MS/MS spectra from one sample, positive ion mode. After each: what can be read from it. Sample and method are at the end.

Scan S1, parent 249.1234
85.029:1
93.070:1
95.049:1
107.086:1
139.076:1
155.071:1
157.053:1
161.096:1
175.074:1
175.087:6 C10H11N2O+ (C3H6O2 lost)
188.108:16 C12H14NO+ (CH3NO2 lost)
189.103:20 C11H13N2O+ (C2H4O2 lost)
190.110:17 C11H14N2O+•
199.096:2
203.118:70 C12H15N2O+ (CH2O2 lost)
205.134:9 C12H17N2O+ (CO2 lost)
214.087:6 C13H12NO2+ (H2O + NH3 lost)
220.085:1
221.093:1
231.114:16
231.137:1
249.124:100 precursor
-> C13H17N2O3+; most likely C13H16N2O3 as [M+H]+. No structure assigned. Observed at 206 s.

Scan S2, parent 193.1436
81.070:5 C6H9+
91.055:5 C7H7+
95.049:2
99.081:12 C6H11O+ (C3H10O3 lost)
105.070:9 C8H9+ (CH12O4 lost)
107.960:5
109.065:2
117.055:2
117.091:100 C6H13O2+ (C3H8O2 lost)
119.085:12
123.044:4
123.081:2
133.065:7
133.101:7
135.102:2
147.056:5
147.081:13
151.076:4
151.087:2
161.071:4
165.091:5
175.076:6
-> C9H21O4+; most likely C9H20O4 as [M+H]+. No structure assigned. Observed at 205 s.

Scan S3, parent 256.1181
87.044:3
97.029:8 C5H5O2+
104.071:7 C4H10NO2+
108.081:2
124.076:33 C7H10NO+
136.076:2
178.087:29 C10H12NO2+ (C2H6O3 lost)
188.128:5
192.102:2
196.098:3
206.082:1
210.113:1
220.097:3
224.091:3
224.129:1
233.011:3
238.108:100 C12H16NO4+ (H2O lost)
256.117:28 precursor
-> C12H18NO5+; most likely C12H17NO5 as [M+H]+. No structure assigned. Observed at 199 s.
Candidates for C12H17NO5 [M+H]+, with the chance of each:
  Rubrobramide, CC(C)CC12NC(=O)C3(O)C(=O)CC(C)(OC13)O2 23%
  CCC(C)C12NC(=O)C3(O)C(=O)CC(C)(OC31)O2 4%
  COC(=O)CCC1C(=O)NC2(C)OC(=O)CC12C 4%
  none of these 69%

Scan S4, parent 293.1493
113.060:2
122.060:2
124.076:6 C7H10NO+
159.081:2
159.117:2
162.092:2
173.096:3
203.119:8 C12H15N2O+ (C3H6O3 lost)
229.135:9
230.119:3
231.150:3
233.131:11
247.145:18 C14H19N2O2+ (CH2O2 lost)
248.128:2
249.124:6 C13H17N2O3+ (C2H4O lost)
257.130:2
258.112:5 C15H16NO3+ (H2O + NH3 lost)
261.124:7 C14H17N2O3+ (CH4O lost)
275.106:3
275.139:79 C15H19N2O3+ (H2O lost)
276.123:6 C15H18NO4+ (NH3 lost)
293.150:100 precursor
-> The ion is C15H21N2O4+. Observed at 206 s.

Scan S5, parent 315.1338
85.065:4
86.068:1
93.070:1 C7H9+
95.049:1 C6H7O+
95.086:1
109.065:1
119.085:1
122.104:1
147.081:1
167.070:1 C9H11O3+
181.086:1
212.094:1
227.119:6
251.091:2
251.117:10
255.113:70 C15H15N2O2+ (C2H4O2 lost)
267.113:12 C16H15N2O2+ (CH4O2 lost)
269.101:1
269.129:1 C16H17N2O2+ (CH2O2 lost)
297.093:2
297.124:18 C17H17N2O3+ (H2O lost)
315.134:100 precursor
-> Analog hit: 3-phenyl-3-(pyridin-2-yl)propanoic acid | O=C(O)CC(c1ccccc1)c1ccccn1 | [M+H]+ | delta +87.0320 | +C3H5NO2. Formula C17H18N2O4, [M+H]+. The link is tentative. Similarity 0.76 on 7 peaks. Observed at 207 s.

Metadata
Organism: Pseudo-nitzschia hasleana
Mass spectrometer: Q-Exactive
Study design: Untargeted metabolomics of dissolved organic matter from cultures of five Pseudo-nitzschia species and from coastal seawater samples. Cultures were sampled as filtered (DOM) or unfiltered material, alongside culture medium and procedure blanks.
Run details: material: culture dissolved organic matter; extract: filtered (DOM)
Title: Pseudonitzschia Metabolomes
